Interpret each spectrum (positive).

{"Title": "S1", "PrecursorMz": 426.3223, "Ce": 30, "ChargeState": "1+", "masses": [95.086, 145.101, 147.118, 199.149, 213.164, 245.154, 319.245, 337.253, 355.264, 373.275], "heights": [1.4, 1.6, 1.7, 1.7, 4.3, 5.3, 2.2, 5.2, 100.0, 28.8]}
Neutral formula C24H40O5 ([M+NH4]+); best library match cholic acid, SMILES C1C(O)CCC2(C)C1CC(O)C1C2CC(O)C2(C)C(C(C)CCC(=O)O)CCC12. A positional isomer or stereoisomer could give the same spectrum. tR 136 s.
Fragment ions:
- 95.086 = C7H11+
- 145.101 = C11H13+
- 147.118 = C11H15+
- 199.149 = C15H19+
- 213.164 = C16H21+
- 337.253 = C24H33O+ (loss of H11NO4)
- 355.264 = C24H35O2+ (loss of H9NO3)
- 373.275 = C24H37O3+ (loss of 2 H2O + NH3)

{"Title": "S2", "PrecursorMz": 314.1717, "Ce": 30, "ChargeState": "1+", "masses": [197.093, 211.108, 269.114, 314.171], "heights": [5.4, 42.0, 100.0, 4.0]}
Ion formula C14H24N3O5+; adduct and structure open. (p = 0.95). tR 115 s.
Fragment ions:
- 197.093 = C9H13N2O3+
- 211.108 = C10H15N2O3+
- 269.114 = C12H17N2O5+ (loss of C2H7N)
- 314.171 = C14H24N3O5+ precursor

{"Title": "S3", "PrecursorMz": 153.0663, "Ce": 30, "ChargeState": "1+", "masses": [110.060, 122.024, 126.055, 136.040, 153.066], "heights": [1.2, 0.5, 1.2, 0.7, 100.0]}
C7H8N2O2, seen as [M+H]+; assigned to N1-Methyl-2-pyridone-5-carboxamide, Cn1cc(C(N)=O)ccc1=O. (p = 0.94). tR 137 s.
Fragment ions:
- 110.060 = C6H8NO+ (loss of HNCO)
- 122.024 = C6H4NO2+ (loss of CH5N)
- 126.055 = C6H8NO2+ (loss of HCN)
- 136.040 = C7H6NO2+ (loss of NH3)
- 153.066 = C7H9N2O2+ precursor
Possible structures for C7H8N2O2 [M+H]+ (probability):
- N1-Methyl-2-pyridone-5-carboxamide, Cn1cc(C(N)=O)ccc1=O: 0.94
- none of these: 0.06

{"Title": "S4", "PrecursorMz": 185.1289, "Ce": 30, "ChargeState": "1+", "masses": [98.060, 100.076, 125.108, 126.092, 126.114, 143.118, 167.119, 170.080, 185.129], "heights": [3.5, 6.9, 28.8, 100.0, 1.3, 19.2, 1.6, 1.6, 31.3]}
Ion formula C9H17N2O2+; adduct and structure open. Likely class: Pyrrolidines. (p = 1.00). tR 117 s.
Fragment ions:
- 100.076 = C5H10NO+ (loss of C4H7NO)
- 125.108 = C7H13N2+ (loss of C2H4O2)
- 126.092 = C7H12NO+ (loss of C2H5NO)
- 143.118 = C7H15N2O+ (loss of C2H2O)
- 185.129 = C9H17N2O2+ precursor

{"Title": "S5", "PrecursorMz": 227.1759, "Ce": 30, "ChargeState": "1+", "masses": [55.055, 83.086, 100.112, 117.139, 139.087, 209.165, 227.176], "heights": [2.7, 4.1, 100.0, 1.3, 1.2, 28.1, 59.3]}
Ion formula C12H23N2O2+; adduct and structure open. (p = 1.00). tR 125 s.
Fragment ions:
- 83.086 = C6H11+
- 100.112 = C6H14N+
- 209.165 = C12H21N2O+ (loss of H2O)
- 227.176 = C12H23N2O2+ precursor

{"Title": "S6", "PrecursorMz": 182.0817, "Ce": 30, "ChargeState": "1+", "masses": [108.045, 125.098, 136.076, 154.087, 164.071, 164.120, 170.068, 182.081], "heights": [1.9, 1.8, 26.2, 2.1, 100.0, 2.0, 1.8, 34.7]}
Likely formula C9H11NO3 ([M+H]+, ion C9H12NO3+). (p = 0.92). tR 122 s.
Fragment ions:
- 136.076 = C8H10NO+ (loss of CH2O2)
- 164.071 = C9H10NO2+ (loss of H2O)
- 182.081 = C9H12NO3+ precursor

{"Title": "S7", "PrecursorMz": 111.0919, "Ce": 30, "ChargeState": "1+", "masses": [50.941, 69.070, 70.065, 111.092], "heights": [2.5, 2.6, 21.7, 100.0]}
Ion formula C6H11N2+; adduct and structure open. (p = 0.99). tR 123 s.
Fragment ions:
- 69.070 = C5H9+ (loss of CH2N2)
- 70.065 = C4H8N+ (loss of C2H3N)
- 111.092 = C6H11N2+ precursor

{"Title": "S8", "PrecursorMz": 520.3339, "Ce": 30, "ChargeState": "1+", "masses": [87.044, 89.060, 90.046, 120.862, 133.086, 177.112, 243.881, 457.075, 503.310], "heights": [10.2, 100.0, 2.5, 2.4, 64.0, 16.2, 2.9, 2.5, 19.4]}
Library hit: undecaethylene glycol; C22H46O12; [M+NH4]+; OCCOCCOCCOCCOCCOCCOCCOCCOCCOCCOCCO. tR 118 s.
Fragment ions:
- 87.044 = C4H7O2+
- 89.060 = C4H9O2+ (*CCOCCO)
- 133.086 = C6H13O3+ (*CCOCCOCCO)
- 177.112 = C8H17O4+ (*CCOCCOCCOCCO)

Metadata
Acquired on: Thermo Q Exactive Plus Orbitrap
Run type: pooled QC
Method: HILIC, positive mode
Sample: material: Jejunum
Study: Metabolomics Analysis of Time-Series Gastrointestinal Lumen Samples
